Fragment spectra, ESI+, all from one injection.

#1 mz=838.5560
ion 184.072: 7 (C5H15NO4P+)
ion 339.290: 100 (C21H39O3+)
ion 385.274: 58 (C25H37O3+)
ion 485.360: 4
ion 599.503: 9 (C39H67O4+)
ion 643.475: 13
ion 649.523: 7
ion 655.493: 4
ion 779.486: 8 (C43H72O10P+ (loss of C3H9N))
ion 784.499: 15
ion 784.584: 70
ion 803.527: 13 (C46H76O9P+ (loss of H2O + NH3))
ion 821.536: 28 (C46H78O10P+ (loss of NH3))
ion 838.558: 74 (precursor)
Result: Best ion formula, uncertain: C46H81NO10P+. It comes off at 305 s.

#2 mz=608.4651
ion 104.108: 1
ion 184.073: 16 (C5H15NO4P+)
ion 575.504: 38
ion 590.455: 6 (C32H65NO6P+ (loss of H2O))
ion 608.466: 100 (precursor)
Result: Lipid: LPC 24:0 (C32H66NO7P, [M+H]+). It comes off at 311 s.

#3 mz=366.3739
ion 57.073: 1
ion 69.071: 2
ion 83.087: 2
ion 95.086: 1
ion 97.101: 2
ion 135.116: 2
ion 149.131: 2
ion 331.337: 7 (C24H43+ (loss of H2O + NH3))
ion 340.359: 64 (C22H46NO+ (loss of C2H2))
ion 349.348: 16 (C24H45O+ (loss of NH3))
ion 366.374: 100 (precursor)
Result: The ion is C24H48NO+. (p = 0.95). It comes off at 321 s.

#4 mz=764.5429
ion 184.073: 19 (C5H15NO4P+)
ion 469.367: 5 (C24H54O6P+)
ion 575.503: 100 (C37H67O4+)
ion 595.473: 20
ion 623.497: 5
ion 701.561: 70
ion 704.527: 44 (C38H75NO8P+ (loss of C2H4O2))
ion 706.535: 5 (C38H77NO8P+ (loss of C2H2O2))
ion 736.501: 15
ion 747.527: 10
ion 762.504: 6
ion 762.555: 10
ion 762.587: 12
ion 762.621: 6
Result: The ion is C40H79NO10P+. Likely class: Glycerophospholipids. (p = 0.97). It comes off at 327 s.

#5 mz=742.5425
ion 184.073: 28 (C5H15NO4P+)
ion 528.476: 6 (C35H62NO2+)
ion 601.520: 55 (C39H69O4+)
ion 652.470: 9 (C37H67NO6P+ (loss of C4H10O2))
ion 683.485: 1
ion 711.543: 27
ion 742.541: 100 (precursor)
Result: The ion is C41H77NO8P+. Likely class: Glycerophospholipids. (p = 0.98). It comes off at 331 s.

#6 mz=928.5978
ion 341.305: 2
ion 651.537: 100
ion 669.487: 7 (C38H70O7P+)
ion 793.479: 5
ion 852.555: 31 (C47H81O11P+•)
ion 911.569: 25 (C49H84O13P+ (loss of NH3))
Result: PI 40:6, C49H83O13P, [M+NH4]+; phosphatidylinositol by its class-specific fragments. It comes off at 347 s.

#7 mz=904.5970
ion 184.073: 11
ion 341.306: 6 (C21H41O3+)
ion 627.536: 100 (C41H71O4+)
ion 806.573: 9
ion 887.568: 18 (C47H84O13P+ (loss of NH3))
ion 904.589: 16 (precursor)
Result: phosphatidylinositol; PI 38:4; C47H83O13P; [M+NH4]+. It comes off at 353 s.

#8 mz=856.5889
ion 184.073: 17 (C5H15NO4P+)
ion 341.307: 2 (C21H41O3+)
ion 627.536: 19 (C41H71O4+)
ion 812.544: 10
ion 853.878: 1
ion 856.588: 100 (precursor)
Result: Fragments are those of a phosphatidylcholine. Mass fits PC 42:9, C50H82NO8P, as [M+H]+. It comes off at 358 s.

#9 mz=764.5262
ion 184.074: 4
ion 337.275: 14 (C21H37O3+)
ion 599.506: 14
ion 623.504: 100 (C41H67O4+)
ion 706.541: 11
ion 764.526: 65 (precursor)
Result: Fragments are those of a phosphatidylethanolamine. Mass fits PE 38:6, C43H74NO8P, as [M+H]+. It comes off at 361 s.

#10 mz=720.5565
ion 184.074: 33 (C5H15NO4P+)
ion 185.076: 1
ion 549.491: 31
ion 690.509: 13 (C37H73NO8P+ (loss of C2H6))
ion 720.559: 100 (precursor)
Result: Level 3: PC 31:0 | C39H78NO8P | [M+H]+. It comes off at 371 s.

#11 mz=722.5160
ion 184.073: 6 (C5H15NO4P+)
ion 359.258: 17 (C23H35O3+)
ion 364.264: 10 (C25H34NO+)
ion 579.537: 100 (C37H71O4+)
ion 581.491: 5
ion 607.508: 6
ion 607.557: 6
ion 722.515: 55 (precursor)
Result: The ion is C41H73NO7P+. Likely class: Glycerophospholipids. (p = 0.97). It comes off at 381 s.

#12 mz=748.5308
ion 184.074: 94 (C5H15NO4P+)
ion 185.077: 19
ion 186.078: 8
ion 203.180: 4 (C15H23+)
ion 269.228: 4
ion 359.260: 39 (C23H35O3+)
ion 361.276: 100 (C23H37O3+)
ion 388.263: 65
ion 390.278: 25
ion 484.282: 9 (C25H43NO6P+)
ion 607.510: 57 (C41H67O3+)
ion 730.518: 7 (C43H73NO6P+ (loss of H2O))
ion 746.183: 6
ion 746.572: 59
Result: The ion is C43H75NO7P+. Likely class: Glycerophospholipids. (p = 1.00). It comes off at 381 s.

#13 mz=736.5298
ion 184.074: 100 (C5H15NO4P+)
ion 185.075: 4
ion 359.259: 2
ion 361.272: 6 (C23H37O3+)
ion 364.263: 2
ion 373.275: 6 (C24H37O3+)
ion 376.263: 4
ion 595.509: 4 (C40H67O3+)
ion 713.593: 2
ion 731.610: 14
Result: Lipid: PC O-34:6 (C42H74NO7P, [M+H]+). It comes off at 389 s.

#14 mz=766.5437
ion 184.074: 32 (C5H15NO4P+)
ion 203.180: 3
ion 265.254: 3
ion 269.228: 2
ion 330.281: 4
ion 339.291: 24 (C21H39O3+)
ion 361.276: 2
ion 393.302: 2
ion 480.332: 4
ion 526.331: 4 (C28H49NO6P+)
ion 623.547: 3
ion 625.520: 100 (C41H69O4+)
ion 626.578: 5
ion 764.142: 5
Result: The ion is C43H77NO8P+. Likely class: Glycerophospholipids. (p = 1.00). It comes off at 389 s.

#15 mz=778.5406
ion 184.074: 31 (C5H15NO4P+)
ion 637.521: 95 (C42H69O4+)
ion 772.590: 69
ion 778.544: 100 (precursor)
Result: The ion is C44H77NO8P+. Likely class: Glycerophospholipids. (p = 0.99). It comes off at 389 s.

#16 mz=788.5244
ion 184.073: 30
ion 185.076: 12
ion 186.077: 11 (C8H12NO4+)
ion 187.081: 2
ion 603.532: 5
ion 605.489: 6
ion 637.522: 100 (C42H69O4+)
ion 647.504: 16
ion 729.483: 33
ion 745.482: 7 (C41H71NaO8P+ (loss of C2H5N))
ion 772.587: 12
ion 778.544: 81
Result: The ion is C43H76NNaO8P+. Likely class: Glycerophospholipids. This ion alone may not settle the call. (p = 0.93). It comes off at 390 s.

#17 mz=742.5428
ion 184.073: 14 (C5H15NO4P+)
ion 599.621: 2
ion 601.518: 100 (C39H69O4+)
ion 733.615: 2
ion 742.547: 57 (precursor)
Result: Level 4: C41H77NO8P+. It comes off at 391 s.

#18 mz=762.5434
ion 184.073: 100 (C5H15NO4P+)
ion 185.075: 8
ion 186.077: 4
ion 373.275: 6 (C24H37O3+)
ion 376.262: 4
ion 387.289: 9 (C25H39O3+)
ion 390.275: 4
ion 478.327: 3
ion 496.340: 3
ion 607.509: 10
ion 621.525: 5 (C42H69O3+)
ion 734.571: 28
Result: Best ion formula, uncertain: C44H77NO7P+. Likely class: Glycerophospholipids. (p = 0.58). It comes off at 394 s.

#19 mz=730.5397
ion 184.073: 5
ion 361.277: 4
ion 362.278: 8
ion 363.281: 5
ion 364.262: 3
ion 365.265: 4
ion 585.516: 4
ion 589.520: 100 (C38H69O4+)
ion 726.536: 35
ion 730.543: 72 (precursor)
Result: Lipid: PE 35:2 (C40H76NO8P, [M+H]+). It comes off at 399 s.

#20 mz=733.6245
ion 184.073: 37 (C5H15NO4P+)
ion 185.075: 1
ion 266.284: 1
ion 361.274: 17 (C23H37O3+)
ion 364.262: 9
ion 484.281: 1
ion 583.511: 5
ion 609.525: 2 (C34H74O6P+)
ion 706.523: 1
ion 724.528: 36
ion 731.305: 1
ion 733.621: 100 (precursor)
Result: SM 36:0;O2, C41H85N2O6P, [M+H]+; sphingomyelin by its class-specific fragments. It comes off at 406 s.

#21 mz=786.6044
ion 86.097: 2
ion 125.000: 1
ion 166.062: 1
ion 184.072: 39 (C5H15NO4P+)
ion 184.857: 3
ion 184.966: 1
ion 185.069: 1
ion 504.345: 2 (C26H51NO6P+)
ion 522.355: 3 (C26H53NO7P+)
ion 603.536: 1
ion 780.586: 1
ion 783.577: 2
ion 784.116: 9
ion 786.600: 100 (precursor)
Result: phosphatidylcholine; PC 36:2; C44H84NO8P; [M+H]+. It comes off at 407 s.

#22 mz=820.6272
ion 184.073: 100 (C5H15NO4P+)
ion 504.344: 2
ion 522.360: 2
ion 651.533: 4
ion 761.587: 2
ion 762.593: 16 (C46H83O6P+•)
ion 786.603: 39
ion 820.623: 86 (precursor)
Result: [M+H]+ of PC O-40:6, C48H86NO7P (rule-based lipid annotation). It comes off at 407 s.

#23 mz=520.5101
ion 252.269: 8 (C17H34N+)
ion 256.265: 2
ion 264.269: 93 (C18H34N+)
ion 282.279: 12 (C18H36NO+)
ion 490.501: 3
ion 502.500: 9 (C34H64NO+ (loss of H2O))
ion 520.509: 100 (precursor)
Result: The ion is C34H66NO2+. Likely class: Sphingolipids. (p = 1.00). It comes off at 408 s.

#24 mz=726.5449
ion 292.301: 2
ion 337.275: 42 (C21H37O3+)
ion 339.289: 8 (C21H39O3+)
ion 388.262: 4
ion 390.277: 22
ion 460.283: 3 (C23H43NO6P+)
ion 577.521: 53 (C37H69O4+)
ion 585.526: 19 (C39H69O3+)
ion 708.534: 2
ion 718.539: 7
ion 726.545: 100 (precursor)
Result: Likely formula C41H76NO7P ([M+H]+, ion C41H77NO7P+). Likely class: Glycerophospholipids. (p = 0.96). It comes off at 409 s.

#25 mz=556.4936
ion 149.134: 7
ion 283.227: 19 (C17H31O3+)
ion 285.215: 2
ion 285.244: 58 (C17H33O3+)
ion 311.260: 39 (C19H35O3+)
ion 313.274: 16 (C19H37O3+)
ion 313.298: 3
ion 339.299: 4
ion 521.457: 100 (C33H61O4+ (loss of H2O + NH3))
ion 539.464: 4
ion 556.492: 23 (precursor)
Result: diacylglycerol; DG 30:1; C33H62O5; [M+NH4]+. It comes off at 413 s.

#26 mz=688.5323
ion 283.229: 5 (C20H29N+•)
ion 285.243: 17 (C17H33O3+)
ion 299.259: 20 (C18H35O3+)
ion 311.258: 44 (C19H35O3+)
ion 313.275: 12 (C19H37O3+)
ion 325.275: 19 (C20H37O3+)
ion 339.291: 5 (C21H39O3+)
ion 364.262: 8 (C18H39NO4P+)
ion 378.278: 16
ion 390.277: 10 (C20H41NO4P+)
ion 521.457: 32 (C33H61O4+)
ion 547.509: 18 (C36H67O3+)
ion 556.493: 10
ion 688.528: 100 (precursor)
Result: Likely formula C38H74NO7P ([M+H]+, ion C38H75NO7P+). Likely class: Glycerophospholipids. (p = 0.94). It comes off at 414 s.

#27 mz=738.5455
ion 184.073: 8 (C5H15NO4P+)
ion 185.076: 1
ion 203.178: 1
ion 269.226: 1
ion 280.300: 2 (C19H38N+)
ion 293.284: 1
ion 361.274: 40 (C23H37O3+)
ion 378.277: 23 (C19H41NO4P+)
ion 484.283: 3 (C25H43NO6P+)
ion 578.523: 4
ion 597.524: 12 (C40H69O3+)
ion 719.580: 39
ion 720.535: 2 (C42H75NO6P+ (loss of H2O))
ion 738.545: 100 (precursor)
Result: The ion is C42H77NO7P+. Likely class: Glycerophospholipids. (p = 1.00). It comes off at 417 s.

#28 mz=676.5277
ion 257.248: 1 (C16H33O2+)
ion 266.284: 3 (C18H36N+)
ion 279.269: 2
ion 285.243: 2 (C17H33O3+)
ion 313.275: 67 (C19H37O3+)
ion 364.262: 31
ion 436.283: 3
ion 535.510: 15
ion 546.527: 3
ion 616.179: 4
ion 658.519: 2
ion 676.529: 100 (precursor)
Result: [M+H]+ of C37H74NO7P. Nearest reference: PE O-32:1; the fit is partial. (ether phosphatidylethanolamine). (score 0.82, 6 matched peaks). It comes off at 422 s.

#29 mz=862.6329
ion 184.074: 17 (C5H15NO4P+)
ion 603.536: 1 (C39H71O4+)
ion 635.542: 2 (C43H71O3+)
ion 653.550: 3
ion 744.590: 7
ion 771.606: 1 (C48H84O5P+ (loss of C2H5NO3))
ion 794.565: 1
ion 794.601: 2
ion 801.628: 1
ion 802.624: 17
ion 804.593: 5 (C47H83NO7P+ (loss of C3H6O))
ion 829.564: 2
ion 829.678: 3
ion 862.636: 100 (precursor)
Result: PC 42:6, C50H88NO8P, [M+H]+; phosphatidylcholine by its class-specific fragments. It comes off at 425 s.

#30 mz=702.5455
ion 292.301: 3 (C20H38N+)
ion 311.259: 4 (C19H35O3+)
ion 313.275: 71 (C19H37O3+)
ion 339.291: 45 (C21H39O3+)
ion 364.263: 22
ion 390.279: 44 (C20H41NO4P+)
ion 392.293: 2
ion 436.284: 5 (C21H43NO6P+)
ion 462.299: 3 (C23H45NO6P+)
ion 561.526: 34 (C37H69O3+)
ion 579.536: 3 (C37H71O4+)
ion 684.534: 6 (C39H75NO6P+ (loss of H2O))
ion 700.324: 2
ion 702.544: 100 (precursor)
Result: The ion is C39H77NO7P+. Likely class: Glycerophospholipids. (p = 1.00). It comes off at 427 s.

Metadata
Organism: Rattus norvegicus
Preparation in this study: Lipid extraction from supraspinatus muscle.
Setting: right shoulder
Health: rotator cuff tear
Time: 30 days after surgery
Material: supraspinatus muscle
Data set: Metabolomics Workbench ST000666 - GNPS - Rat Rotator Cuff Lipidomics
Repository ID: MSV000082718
